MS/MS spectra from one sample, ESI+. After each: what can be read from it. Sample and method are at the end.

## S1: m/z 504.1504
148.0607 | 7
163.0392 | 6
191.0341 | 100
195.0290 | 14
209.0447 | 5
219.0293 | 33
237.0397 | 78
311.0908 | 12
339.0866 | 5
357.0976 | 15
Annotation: The ion is C24H26NO11+. Eluted at 9.4 min.
Annotated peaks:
- m/z 148.0607 C5H10NO4+
- m/z 163.0392 C9H7O3+
- m/z 191.0341 C10H7O4+
- m/z 195.0290 C9H7O5+
- m/z 209.0447 C10H9O5+
- m/z 219.0293 C11H7O5+
- m/z 237.0397 C11H9O6+
- m/z 311.0908 C18H15O5+ loss of C6H11NO6
- m/z 339.0866 C19H15O6+ loss of C5H11NO5
- m/z 357.0976 C19H17O7+ loss of C5H9NO4

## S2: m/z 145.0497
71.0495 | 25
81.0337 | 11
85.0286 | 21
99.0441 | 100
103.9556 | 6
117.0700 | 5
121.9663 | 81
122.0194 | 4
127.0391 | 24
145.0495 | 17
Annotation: The ion is C6H9O4+. Eluted at 9.4 min.
Annotated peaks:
- m/z 71.0495 C4H7O+ loss of C2H2O3
- m/z 81.0337 C5H5O+ loss of CH2O2 + H2O
- m/z 85.0286 C4H5O2+ loss of C2H4O2
- m/z 99.0441 C5H7O2+ loss of CH2O2
- m/z 127.0391 C6H7O3+ loss of H2O
- m/z 145.0495 C6H9O4+ (precursor)

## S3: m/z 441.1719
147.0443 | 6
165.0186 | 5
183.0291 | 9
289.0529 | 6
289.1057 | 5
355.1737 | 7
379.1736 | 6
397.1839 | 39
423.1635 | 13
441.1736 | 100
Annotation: C19H30NaO10+; most likely C19H30O10 as [M+Na]+. No structure assigned. Eluted at 9.5 min.
Chance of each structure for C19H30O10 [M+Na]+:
- CC(C)C1=CC(OC2OC(COC(=O)CC(=O)O)C(O)C(O)C2O)C(C)(O)CC1, p=0.12
- C=CC(C)(O)CCC=C(C)COC1OC(COC(=O)CC(=O)O)C(O)C(O)C1O (in silico), p=0.08
- something else, p=0.80
Annotated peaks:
- m/z 147.0443 C9H7O2+
- m/z 165.0186 C8H5O4+
- m/z 183.0291 C8H7O5+
- m/z 289.0529 C9H14NaO9+ loss of C10H16O
- m/z 289.1057 C14H18NaO5+ loss of C5H12O5
- m/z 355.1737 C16H28NaO7+ loss of C3H2O3
- m/z 379.1736 C18H28NaO7+ loss of CH2O3
- m/z 397.1839 C18H30NaO8+ loss of CO2
- m/z 423.1635 C19H28NaO9+ loss of H2O
- m/z 441.1736 C19H30NaO10+ (precursor)

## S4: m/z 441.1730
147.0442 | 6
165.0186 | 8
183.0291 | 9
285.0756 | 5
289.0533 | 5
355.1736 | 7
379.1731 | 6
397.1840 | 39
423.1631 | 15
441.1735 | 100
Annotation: C19H30NaO10+; most likely C19H30O10 as [M+Na]+. No structure assigned. Eluted at 9.5 min.
Chance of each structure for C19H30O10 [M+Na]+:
- CC(C)C1=CC(OC2OC(COC(=O)CC(=O)O)C(O)C(O)C2O)C(C)(O)CC1, p=0.12
- C=CC(C)(O)CCC=C(C)COC1OC(COC(=O)CC(=O)O)C(O)C(O)C1O (in silico), p=0.08
- something else, p=0.80
Annotated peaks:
- m/z 147.0442 C9H7O2+
- m/z 165.0186 C8H5O4+
- m/z 183.0291 C8H7O5+
- m/z 285.0756 C16H13O5+ loss of C3H17NaO5
- m/z 289.0533 C9H14NaO9+ loss of C10H16O
- m/z 355.1736 C16H28NaO7+ loss of C3H2O3
- m/z 379.1731 C18H28NaO7+ loss of CH2O3
- m/z 397.1840 C18H30NaO8+ loss of CO2
- m/z 423.1631 C19H28NaO9+ loss of H2O
- m/z 441.1735 C19H30NaO10+ (precursor)

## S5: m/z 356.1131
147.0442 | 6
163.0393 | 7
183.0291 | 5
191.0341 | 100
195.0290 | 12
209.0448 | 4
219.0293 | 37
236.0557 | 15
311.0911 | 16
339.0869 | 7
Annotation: The ion is C19H18NO6+. Class: Flavonoids. Eluted at 9.5 min.
Annotated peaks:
- m/z 147.0442 C9H7O2+
- m/z 163.0393 C9H7O3+ loss of C10H11NO3
- m/z 183.0291 C8H7O5+ loss of C11H11NO
- m/z 191.0341 C10H7O4+ loss of C9H11NO2
- m/z 195.0290 C9H7O5+ loss of C10H11NO
- m/z 209.0448 C10H9O5+ loss of C9H9NO
- m/z 219.0293 C11H7O5+ loss of C8H11NO
- m/z 236.0557 C11H10NO5+ loss of C8H8O
- m/z 311.0911 C18H15O5+ loss of CH3NO
- m/z 339.0869 C19H15O6+ loss of NH3

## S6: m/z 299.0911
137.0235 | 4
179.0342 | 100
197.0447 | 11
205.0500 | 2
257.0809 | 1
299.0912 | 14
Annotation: Ion formula probably C17H15O5+. Eluted at 9.5 min.
Annotated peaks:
- m/z 179.0342 C9H7O4+ loss of C8H8O
- m/z 197.0447 C9H9O5+ loss of C8H6
- m/z 299.0912 C17H15O5+ (precursor)

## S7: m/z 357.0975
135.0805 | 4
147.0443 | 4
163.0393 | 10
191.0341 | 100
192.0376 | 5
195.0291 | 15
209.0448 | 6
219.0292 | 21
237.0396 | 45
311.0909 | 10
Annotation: The ion is C19H17O7+. Eluted at 9.5 min.
Annotated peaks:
- m/z 135.0805 C9H11O+
- m/z 163.0393 C9H7O3+ loss of C10H10O4
- m/z 191.0341 C10H7O4+ loss of C9H10O3
- m/z 195.0291 C9H7O5+ loss of C10H10O2
- m/z 209.0448 C10H9O5+ loss of C9H8O2
- m/z 219.0292 C11H7O5+ loss of C8H10O2
- m/z 237.0396 C11H9O6+ loss of C8H8O
- m/z 311.0909 C18H15O5+ loss of CH2O2

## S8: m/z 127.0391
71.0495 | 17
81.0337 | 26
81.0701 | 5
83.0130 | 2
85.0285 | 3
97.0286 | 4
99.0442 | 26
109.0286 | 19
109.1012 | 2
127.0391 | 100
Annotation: The ion is C6H7O3+. Eluted at 9.5 min.
Annotated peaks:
- m/z 71.0495 C4H7O+ loss of C2O2
- m/z 81.0337 C5H5O+ loss of CH2O2
- m/z 83.0130 C4H3O2+ loss of C2H4O
- m/z 85.0285 C4H5O2+ loss of C2H2O
- m/z 97.0286 C5H5O2+ loss of CH2O
- m/z 99.0442 C5H7O2+ loss of CO
- m/z 109.0286 C6H5O2+ loss of H2O
- m/z 127.0391 C6H7O3+ (precursor)

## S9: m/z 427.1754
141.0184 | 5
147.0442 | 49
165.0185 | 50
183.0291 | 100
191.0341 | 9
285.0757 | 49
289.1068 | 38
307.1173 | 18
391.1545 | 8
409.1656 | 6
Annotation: C24H27O7+; most likely C24H26O7 as [M+H]+. No structure assigned. Eluted at 9.6 min.
Annotated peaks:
- m/z 141.0184 C6H5O4+
- m/z 147.0442 C9H7O2+
- m/z 165.0185 C8H5O4+
- m/z 183.0291 C8H7O5+
- m/z 191.0341 C10H7O4+
- m/z 285.0757 C16H13O5+ loss of C8H14O2
- m/z 289.1068 C16H17O5+ loss of C8H10O2
- m/z 307.1173 C16H19O6+ loss of C8H8O
- m/z 391.1545 C24H23O5+ loss of 2 H2O
- m/z 409.1656 C24H25O6+ loss of H2O

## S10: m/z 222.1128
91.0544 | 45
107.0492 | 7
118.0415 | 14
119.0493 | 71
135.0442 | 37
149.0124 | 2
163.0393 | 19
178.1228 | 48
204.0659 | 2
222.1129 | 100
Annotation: The ion is C12H16NO3+. Eluted at 9.6 min.
Annotated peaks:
- m/z 91.0544 C7H7+ loss of C5H9NO3
- m/z 107.0492 C7H7O+ loss of C5H9NO2
- m/z 118.0415 C8H6O+•
- m/z 119.0493 C8H7O+ loss of C4H9NO2
- m/z 135.0442 C8H7O2+ loss of C4H9NO
- m/z 163.0393 C9H7O3+ loss of C3H9N
- m/z 178.1228 C11H16NO+ loss of CO2
- m/z 222.1129 C12H16NO3+ (precursor)

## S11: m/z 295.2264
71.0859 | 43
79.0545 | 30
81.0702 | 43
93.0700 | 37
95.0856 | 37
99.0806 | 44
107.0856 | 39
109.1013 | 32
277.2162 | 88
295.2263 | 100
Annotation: The ion is C18H31O3+. Class: Fatty Acyls. Eluted at 9.6 min.
Annotated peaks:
- m/z 71.0859 C5H11+
- m/z 79.0545 C6H7+
- m/z 81.0702 C6H9+
- m/z 93.0700 C7H9+
- m/z 95.0856 C7H11+
- m/z 99.0806 C6H11O+ loss of C12H20O2
- m/z 107.0856 C8H11+ loss of C10H20O3
- m/z 109.1013 C8H13+ loss of C10H18O3
- m/z 277.2162 C18H29O2+ loss of H2O
- m/z 295.2263 C18H31O3+ (precursor)

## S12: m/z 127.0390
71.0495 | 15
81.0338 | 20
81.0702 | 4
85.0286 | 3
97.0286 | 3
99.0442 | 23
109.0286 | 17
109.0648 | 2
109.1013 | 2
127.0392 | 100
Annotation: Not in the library, but it fragments like patulin (O=C1C=C2C(=CCOC2O)O1) offset by -27.9949 = -CO. 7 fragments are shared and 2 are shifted. That gives C6H6O3 ([M+H]+). The link is tentative. Eluted at 9.7 min.
Annotated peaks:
- m/z 71.0495 C4H7O+ loss of C2O2
- m/z 81.0338 C5H5O+ loss of CH2O2
- m/z 85.0286 C4H5O2+ loss of C2H2O
- m/z 99.0442 C5H7O2+ loss of CO
- m/z 109.0286 C6H5O2+ loss of H2O
- m/z 127.0392 C6H7O3+ (precursor)

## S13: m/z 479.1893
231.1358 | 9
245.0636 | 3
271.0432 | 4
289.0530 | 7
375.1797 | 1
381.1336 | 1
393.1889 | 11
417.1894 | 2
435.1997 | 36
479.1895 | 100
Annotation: C22H32NaO10+; most likely C22H32O10 as [M+Na]+. No structure assigned. Eluted at 9.7 min.
Chance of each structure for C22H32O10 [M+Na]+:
- CC1=CC(=O)CC(C)(C)C1C=CC(C)OC1OC(COC(=O)CC(=O)O)C(O)C(O)C1O (in silico), p=0.16
- something else, p=0.84
Annotated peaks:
- m/z 231.1358 C13H20NaO2+
- m/z 245.0636 C8H14NaO7+
- m/z 271.0432 C9H12NaO8+
- m/z 289.0530 C9H14NaO9+ loss of C13H18O
- m/z 393.1889 C19H30NaO7+ loss of C3H2O3
- m/z 417.1894 C21H30NaO7+ loss of CH2O3
- m/z 435.1997 C21H32NaO8+ loss of CO2
- m/z 479.1895 C22H32NaO10+ (precursor)

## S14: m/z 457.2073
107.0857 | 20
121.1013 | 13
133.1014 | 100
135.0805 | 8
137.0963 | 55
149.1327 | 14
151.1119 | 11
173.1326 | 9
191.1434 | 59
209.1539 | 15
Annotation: C22H33O10+; most likely C22H32O10 as [M+H]+. No structure assigned. Class: Fatty Acyls. Eluted at 9.7 min.
Chance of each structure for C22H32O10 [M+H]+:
- CC1=CC(=O)CC(C)(C)C1C=CC(C)OC1OC(COC(=O)CC(=O)O)C(O)C(O)C1O (in silico), p=0.19
- something else, p=0.81
Annotated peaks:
- m/z 107.0857 C8H11+
- m/z 121.1013 C9H13+
- m/z 133.1014 C10H13+
- m/z 135.0805 C9H11O+
- m/z 137.0963 C9H13O+
- m/z 149.1327 C11H17+
- m/z 151.1119 C10H15O+
- m/z 173.1326 C13H17+
- m/z 191.1434 C13H19O+
- m/z 209.1539 C13H21O2+

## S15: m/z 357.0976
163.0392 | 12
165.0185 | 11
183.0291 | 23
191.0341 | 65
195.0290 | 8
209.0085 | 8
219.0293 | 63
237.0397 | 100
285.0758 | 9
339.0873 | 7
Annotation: The ion is C19H17O7+. Eluted at 9.7 min.
Annotated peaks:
- m/z 163.0392 C9H7O3+ loss of C10H10O4
- m/z 165.0185 C8H5O4+ loss of C11H12O3
- m/z 183.0291 C8H7O5+ loss of C11H10O2
- m/z 191.0341 C10H7O4+ loss of C9H10O3
- m/z 195.0290 C9H7O5+ loss of C10H10O2
- m/z 209.0085 C9H5O6+ loss of C10H12O
- m/z 219.0293 C11H7O5+ loss of C8H10O2
- m/z 237.0397 C11H9O6+ loss of C8H8O
- m/z 285.0758 C16H13O5+ loss of C3H4O2
- m/z 339.0873 C19H15O6+ loss of H2O

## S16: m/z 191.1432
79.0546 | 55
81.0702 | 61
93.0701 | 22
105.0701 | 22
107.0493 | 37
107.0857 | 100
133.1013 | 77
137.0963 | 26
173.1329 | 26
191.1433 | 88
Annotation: The ion is C13H19O+. Eluted at 9.7 min.
Annotated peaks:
- m/z 79.0546 C6H7+ loss of C7H12O
- m/z 81.0702 C6H9+ loss of C7H10O
- m/z 93.0701 C7H9+ loss of C6H10O
- m/z 105.0701 C8H9+ loss of C5H10O
- m/z 107.0493 C7H7O+ loss of C6H12
- m/z 107.0857 C8H11+ loss of C5H8O
- m/z 133.1013 C10H13+ loss of C3H6O
- m/z 137.0963 C9H13O+ loss of C4H6
- m/z 173.1329 C13H17+ loss of H2O
- m/z 191.1433 C13H19O+ (precursor)

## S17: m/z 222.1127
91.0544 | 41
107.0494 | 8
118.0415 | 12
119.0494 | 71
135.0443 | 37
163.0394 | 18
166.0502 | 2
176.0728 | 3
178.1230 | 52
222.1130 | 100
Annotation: The ion is C12H16NO3+. Eluted at 9.8 min.
Annotated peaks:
- m/z 91.0544 C7H7+ loss of C5H9NO3
- m/z 107.0494 C7H7O+ loss of C5H9NO2
- m/z 118.0415 C8H6O+•
- m/z 119.0494 C8H7O+ loss of C4H9NO2
- m/z 135.0443 C8H7O2+ loss of C4H9NO
- m/z 163.0394 C9H7O3+ loss of C3H9N
- m/z 178.1230 C11H16NO+ loss of CO2
- m/z 222.1130 C12H16NO3+ (precursor)

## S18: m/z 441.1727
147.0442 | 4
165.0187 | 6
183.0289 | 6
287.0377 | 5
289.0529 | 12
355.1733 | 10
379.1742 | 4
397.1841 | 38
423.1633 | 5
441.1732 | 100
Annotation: C19H30NaO10+; most likely C19H30O10 as [M+Na]+. No structure assigned. Eluted at 9.8 min.
Chance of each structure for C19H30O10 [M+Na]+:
- CC(C)C1=CC(OC2OC(COC(=O)CC(=O)O)C(O)C(O)C2O)C(C)(O)CC1, p=0.12
- C=CC(C)(O)CCC=C(C)COC1OC(COC(=O)CC(=O)O)C(O)C(O)C1O (in silico), p=0.08
- something else, p=0.80
Annotated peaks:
- m/z 147.0442 C9H7O2+
- m/z 165.0187 C8H5O4+
- m/z 183.0289 C8H7O5+
- m/z 287.0377 C9H12NaO9+ loss of C10H18O
- m/z 289.0529 C9H14NaO9+ loss of C10H16O
- m/z 355.1733 C16H28NaO7+ loss of C3H2O3
- m/z 379.1742 C18H28NaO7+ loss of CH2O3
- m/z 397.1841 C18H30NaO8+ loss of CO2
- m/z 423.1633 C19H28NaO9+ loss of H2O
- m/z 441.1732 C19H30NaO10+ (precursor)

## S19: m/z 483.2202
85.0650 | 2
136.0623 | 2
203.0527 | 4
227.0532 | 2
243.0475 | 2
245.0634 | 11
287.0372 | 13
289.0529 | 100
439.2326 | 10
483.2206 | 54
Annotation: C22H36NaO10+; most likely C22H36O10 as [M+Na]+. No structure assigned. Eluted at 9.8 min.
Chance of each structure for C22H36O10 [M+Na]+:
- CC1=C(CCC(C)O)C(C)(C)CC(OC2OC(COC(=O)CC(=O)O)C(O)C(O)C2O)C1 (in silico), p=0.08
- CC(C=CC1C(C)CC(O)CC1(C)C)OC1OC(COC(=O)CC(=O)O)C(O)C(O)C1O (in silico), p=0.05
- something else, p=0.87
Annotated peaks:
- m/z 245.0634 C8H14NaO7+
- m/z 287.0372 C9H12NaO9+ loss of C13H24O
- m/z 289.0529 C9H14NaO9+ loss of C13H22O
- m/z 439.2326 C21H36NaO8+ loss of CO2
- m/z 483.2206 C22H36NaO10+ (precursor)

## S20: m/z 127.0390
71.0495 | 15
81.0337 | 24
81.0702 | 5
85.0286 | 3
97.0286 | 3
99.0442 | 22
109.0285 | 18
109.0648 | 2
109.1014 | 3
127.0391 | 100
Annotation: The ion is C6H7O3+. Eluted at 9.9 min.
Annotated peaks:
- m/z 71.0495 C4H7O+ loss of C2O2
- m/z 81.0337 C5H5O+ loss of CH2O2
- m/z 85.0286 C4H5O2+ loss of C2H2O
- m/z 97.0286 C5H5O2+ loss of CH2O
- m/z 99.0442 C5H7O2+ loss of CO
- m/z 109.0285 C6H5O2+ loss of H2O
- m/z 127.0391 C6H7O3+ (precursor)

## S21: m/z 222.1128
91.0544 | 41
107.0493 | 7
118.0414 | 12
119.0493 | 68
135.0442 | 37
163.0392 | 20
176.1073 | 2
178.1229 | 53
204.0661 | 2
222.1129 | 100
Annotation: The ion is C12H16NO3+. Eluted at 9.9 min.
Annotated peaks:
- m/z 91.0544 C7H7+ loss of C5H9NO3
- m/z 107.0493 C7H7O+ loss of C5H9NO2
- m/z 118.0414 C8H6O+•
- m/z 119.0493 C8H7O+ loss of C4H9NO2
- m/z 135.0442 C8H7O2+ loss of C4H9NO
- m/z 163.0392 C9H7O3+ loss of C3H9N
- m/z 178.1229 C11H16NO+ loss of CO2
- m/z 222.1129 C12H16NO3+ (precursor)

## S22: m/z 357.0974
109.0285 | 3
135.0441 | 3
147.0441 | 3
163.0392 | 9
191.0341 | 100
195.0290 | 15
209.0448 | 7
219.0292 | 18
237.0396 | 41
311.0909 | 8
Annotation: The ion is C19H17O7+. Eluted at 9.9 min.
Annotated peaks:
- m/z 163.0392 C9H7O3+ loss of C10H10O4
- m/z 191.0341 C10H7O4+ loss of C9H10O3
- m/z 195.0290 C9H7O5+ loss of C10H10O2
- m/z 209.0448 C10H9O5+ loss of C9H8O2
- m/z 219.0292 C11H7O5+ loss of C8H10O2
- m/z 237.0396 C11H9O6+ loss of C8H8O
- m/z 311.0909 C18H15O5+ loss of CH2O2

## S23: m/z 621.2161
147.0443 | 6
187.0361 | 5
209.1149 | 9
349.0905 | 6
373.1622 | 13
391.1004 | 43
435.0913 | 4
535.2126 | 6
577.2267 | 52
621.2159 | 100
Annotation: C28H38NaO14+; most likely C28H38O14 as [M+Na]+. No structure assigned. Eluted at 10.0 min.
Annotated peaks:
- m/z 147.0443 C9H7O2+
- m/z 187.0361 C9H8NaO3+
- m/z 209.1149 C10H18NaO3+
- m/z 349.0905 C15H18NaO8+
- m/z 373.1622 C19H26NaO6+
- m/z 391.1004 C17H20NaO9+
- m/z 577.2267 C27H38NaO12+ loss of CO2
- m/z 621.2159 C28H38NaO14+ (precursor)

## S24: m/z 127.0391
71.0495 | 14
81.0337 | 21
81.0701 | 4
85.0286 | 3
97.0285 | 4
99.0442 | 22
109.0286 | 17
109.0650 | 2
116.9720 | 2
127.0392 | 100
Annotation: The ion is C6H7O3+. Eluted at 10.0 min.
Annotated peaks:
- m/z 71.0495 C4H7O+ loss of C2O2
- m/z 81.0337 C5H5O+ loss of CH2O2
- m/z 85.0286 C4H5O2+ loss of C2H2O
- m/z 97.0285 C5H5O2+ loss of CH2O
- m/z 99.0442 C5H7O2+ loss of CO
- m/z 109.0286 C6H5O2+ loss of H2O
- m/z 127.0392 C6H7O3+ (precursor)

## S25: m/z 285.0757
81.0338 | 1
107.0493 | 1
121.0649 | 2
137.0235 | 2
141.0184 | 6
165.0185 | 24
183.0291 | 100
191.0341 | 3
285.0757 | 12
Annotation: The ion is C16H13O5+. Eluted at 10.0 min.
Annotated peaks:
- m/z 141.0184 C6H5O4+ loss of C10H8O
- m/z 165.0185 C8H5O4+ loss of C8H8O
- m/z 183.0291 C8H7O5+ loss of C8H6
- m/z 285.0757 C16H13O5+ (precursor)

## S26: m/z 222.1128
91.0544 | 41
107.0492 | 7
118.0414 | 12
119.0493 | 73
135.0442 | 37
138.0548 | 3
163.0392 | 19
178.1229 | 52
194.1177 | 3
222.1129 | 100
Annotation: The ion is C12H16NO3+. Eluted at 10.1 min.
Annotated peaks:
- m/z 91.0544 C7H7+ loss of C5H9NO3
- m/z 107.0492 C7H7O+ loss of C5H9NO2
- m/z 118.0414 C8H6O+•
- m/z 119.0493 C8H7O+ loss of C4H9NO2
- m/z 135.0442 C8H7O2+ loss of C4H9NO
- m/z 163.0392 C9H7O3+ loss of C3H9N
- m/z 178.1229 C11H16NO+ loss of CO2
- m/z 194.1177 C11H16NO2+ loss of CO
- m/z 222.1129 C12H16NO3+ (precursor)

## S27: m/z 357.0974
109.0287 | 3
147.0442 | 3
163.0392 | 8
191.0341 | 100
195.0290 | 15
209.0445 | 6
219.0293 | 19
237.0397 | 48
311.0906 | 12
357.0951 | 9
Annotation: The ion is C19H17O7+. Eluted at 10.1 min.
Annotated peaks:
- m/z 163.0392 C9H7O3+ loss of C10H10O4
- m/z 191.0341 C10H7O4+ loss of C9H10O3
- m/z 195.0290 C9H7O5+ loss of C10H10O2
- m/z 209.0445 C10H9O5+ loss of C9H8O2
- m/z 219.0293 C11H7O5+ loss of C8H10O2
- m/z 237.0397 C11H9O6+ loss of C8H8O
- m/z 311.0906 C18H15O5+ loss of CH2O2
- m/z 357.0951 C19H17O7+ (precursor)

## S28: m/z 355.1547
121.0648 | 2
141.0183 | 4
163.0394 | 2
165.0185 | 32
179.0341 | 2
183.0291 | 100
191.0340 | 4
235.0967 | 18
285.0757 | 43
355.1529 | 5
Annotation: The ion is C21H23O5+. Eluted at 10.1 min.
Annotated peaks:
- m/z 165.0185 C8H5O4+ loss of C13H18O
- m/z 183.0291 C8H7O5+ loss of C13H16
- m/z 235.0967 C13H15O4+ loss of C8H8O
- m/z 285.0757 C16H13O5+ loss of C5H10
- m/z 355.1529 C21H23O5+ (precursor)

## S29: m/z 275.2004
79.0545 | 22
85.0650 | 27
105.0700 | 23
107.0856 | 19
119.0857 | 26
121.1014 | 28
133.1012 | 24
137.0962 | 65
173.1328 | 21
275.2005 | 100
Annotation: The ion is C18H27O2+. Eluted at 10.1 min.
Annotated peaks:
- m/z 79.0545 C6H7+ loss of C12H20O2
- m/z 85.0650 C5H9O+ loss of C13H18O
- m/z 105.0700 C8H9+ loss of C10H18O2
- m/z 107.0856 C8H11+ loss of C10H16O2
- m/z 119.0857 C9H11+ loss of C9H16O2
- m/z 121.1014 C9H13+ loss of C9H14O2
- m/z 133.1012 C10H13+ loss of C8H14O2
- m/z 137.0962 C9H13O+ loss of C9H14O
- m/z 173.1328 C13H17+ loss of C5H10O2
- m/z 275.2005 C18H27O2+ (precursor)

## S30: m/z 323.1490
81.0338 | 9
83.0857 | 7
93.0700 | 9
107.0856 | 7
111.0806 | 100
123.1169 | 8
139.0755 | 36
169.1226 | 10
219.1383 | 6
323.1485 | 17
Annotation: The ion is C17H23O6+. Another ion of the same compound would help confirm this. Eluted at 10.2 min.
Annotated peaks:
- m/z 81.0338 C5H5O+
- m/z 83.0857 C6H11+
- m/z 93.0700 C7H9+
- m/z 107.0856 C8H11+
- m/z 111.0806 C7H11O+
- m/z 123.1169 C9H15+
- m/z 139.0755 C8H11O2+ loss of C9H12O4
- m/z 169.1226 C10H17O2+ loss of C7H6O4
- m/z 219.1383 C14H19O2+ loss of C3H4O4
- m/z 323.1485 C17H23O6+ (precursor)

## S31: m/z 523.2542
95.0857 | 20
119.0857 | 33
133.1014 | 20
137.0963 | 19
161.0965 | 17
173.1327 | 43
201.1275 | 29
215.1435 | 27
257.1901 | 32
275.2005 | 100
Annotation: The ion is C27H39O10+. Eluted at 10.2 min.
Annotated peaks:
- m/z 95.0857 C7H11+
- m/z 119.0857 C9H11+
- m/z 133.1014 C10H13+
- m/z 137.0963 C9H13O+
- m/z 161.0965 C11H13O+
- m/z 173.1327 C13H17+
- m/z 201.1275 C14H17O+
- m/z 215.1435 C15H19O+
- m/z 257.1901 C18H25O+
- m/z 275.2005 C18H27O2+

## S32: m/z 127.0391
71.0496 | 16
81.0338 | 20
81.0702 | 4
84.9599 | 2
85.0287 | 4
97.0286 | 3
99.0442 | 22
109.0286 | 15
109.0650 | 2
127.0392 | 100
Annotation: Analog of patulin (O=C1C=C2C(=CCOC2O)O1); mass difference -27.9949, -CO. 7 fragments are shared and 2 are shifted. Ion C6H7O3+, neutral C6H6O3. The link is tentative. Eluted at 10.2 min.
Annotated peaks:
- m/z 71.0496 C4H7O+ loss of C2O2
- m/z 81.0338 C5H5O+ loss of CH2O2
- m/z 85.0287 C4H5O2+ loss of C2H2O
- m/z 99.0442 C5H7O2+ loss of CO
- m/z 109.0286 C6H5O2+ loss of H2O
- m/z 127.0392 C6H7O3+ (precursor)

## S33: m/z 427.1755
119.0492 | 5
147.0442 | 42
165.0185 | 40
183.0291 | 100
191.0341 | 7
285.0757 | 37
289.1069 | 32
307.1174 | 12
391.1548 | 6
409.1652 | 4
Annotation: The ion is C24H27O7+. Eluted at 10.2 min.
Annotated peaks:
- m/z 119.0492 C8H7O+
- m/z 147.0442 C9H7O2+
- m/z 165.0185 C8H5O4+
- m/z 183.0291 C8H7O5+
- m/z 191.0341 C10H7O4+
- m/z 285.0757 C16H13O5+ loss of C8H14O2
- m/z 289.1069 C16H17O5+ loss of C8H10O2
- m/z 307.1174 C16H19O6+ loss of C8H8O
- m/z 391.1548 C24H23O5+ loss of 2 H2O
- m/z 409.1652 C24H25O6+ loss of H2O

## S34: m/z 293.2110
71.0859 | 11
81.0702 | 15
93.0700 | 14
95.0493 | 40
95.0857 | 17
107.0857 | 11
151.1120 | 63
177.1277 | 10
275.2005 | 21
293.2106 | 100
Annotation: The ion is C18H29O3+. Eluted at 10.2 min.
Annotated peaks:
- m/z 71.0859 C5H11+
- m/z 81.0702 C6H9+
- m/z 93.0700 C7H9+
- m/z 95.0493 C6H7O+ loss of C12H22O2
- m/z 95.0857 C7H11+ loss of C11H18O3
- m/z 107.0857 C8H11+ loss of C10H18O3
- m/z 151.1120 C10H15O+ loss of C8H14O2
- m/z 177.1277 C12H17O+ loss of C6H12O2
- m/z 275.2005 C18H27O2+ loss of H2O
- m/z 293.2106 C18H29O3+ (precursor)

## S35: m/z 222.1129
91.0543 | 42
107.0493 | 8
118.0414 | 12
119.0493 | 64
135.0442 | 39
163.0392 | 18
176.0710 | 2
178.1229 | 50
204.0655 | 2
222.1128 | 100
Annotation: The ion is C12H16NO3+. Eluted at 10.2 min.
Annotated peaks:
- m/z 91.0543 C7H7+ loss of C5H9NO3
- m/z 107.0493 C7H7O+ loss of C5H9NO2
- m/z 118.0414 C8H6O+•
- m/z 119.0493 C8H7O+ loss of C4H9NO2
- m/z 135.0442 C8H7O2+ loss of C4H9NO
- m/z 163.0392 C9H7O3+ loss of C3H9N
- m/z 178.1229 C11H16NO+ loss of CO2
- m/z 222.1128 C12H16NO3+ (precursor)

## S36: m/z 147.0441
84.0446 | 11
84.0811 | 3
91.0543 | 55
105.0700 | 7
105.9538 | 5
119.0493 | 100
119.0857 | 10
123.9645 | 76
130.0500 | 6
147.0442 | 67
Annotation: The ion is C9H7O2+. Eluted at 10.3 min.
Annotated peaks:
- m/z 91.0543 C7H7+ loss of C2O2
- m/z 119.0493 C8H7O+ loss of CO
- m/z 147.0442 C9H7O2+ (precursor)

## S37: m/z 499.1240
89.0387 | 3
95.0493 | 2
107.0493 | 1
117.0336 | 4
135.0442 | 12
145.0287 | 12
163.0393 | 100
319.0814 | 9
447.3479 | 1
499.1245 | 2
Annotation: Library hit: Isochlorogenic acid A; C25H24O12; [M+H-H2O]+; O=C(C=Cc1ccc(O)c(O)c1)OC1CC(O)(C(=O)O)CC(OC(=O)C=Cc2ccc(O)c(O)c2)C1O. The isomer Cynarin (O=C(C=Cc1ccc(O)c(O)c1)OC1CC(OC(=O)C=Cc2ccc(O)c(O)c2)(C(=O)O)CC(O)C1O) fits about as well. Eluted at 10.3 min.
Annotated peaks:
- m/z 89.0387 C7H5+
- m/z 95.0493 C6H7O+
- m/z 117.0336 C8H5O+
- m/z 135.0442 C8H7O2+
- m/z 145.0287 C9H5O2+
- m/z 163.0393 C9H7O3+
- m/z 319.0814 C16H15O7+ loss of C9H8O4
- m/z 499.1245 C25H23O11+ (precursor)

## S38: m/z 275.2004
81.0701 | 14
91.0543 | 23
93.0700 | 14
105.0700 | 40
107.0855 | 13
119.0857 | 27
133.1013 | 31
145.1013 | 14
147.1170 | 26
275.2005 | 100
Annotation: The ion is C18H27O2+. Class: Fatty Acyls. Eluted at 10.3 min.
Annotated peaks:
- m/z 81.0701 C6H9+ loss of C12H18O2
- m/z 91.0543 C7H7+ loss of C11H20O2
- m/z 93.0700 C7H9+ loss of C11H18O2
- m/z 105.0700 C8H9+ loss of C10H18O2
- m/z 107.0855 C8H11+ loss of C10H16O2
- m/z 119.0857 C9H11+ loss of C9H16O2
- m/z 133.1013 C10H13+ loss of C8H14O2
- m/z 145.1013 C11H13+ loss of C7H14O2
- m/z 147.1170 C11H15+ loss of C7H12O2
- m/z 275.2005 C18H27O2+ (precursor)

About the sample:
Sample origin: Solanum lycopersicum
Acquired on: Q Exactive
Preparation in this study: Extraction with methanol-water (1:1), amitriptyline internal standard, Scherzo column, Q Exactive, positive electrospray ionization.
Extract: methanol-water (1:1)
Method: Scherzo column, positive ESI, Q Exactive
Material: Core
Project: Tomato Endophyte Positive Mode
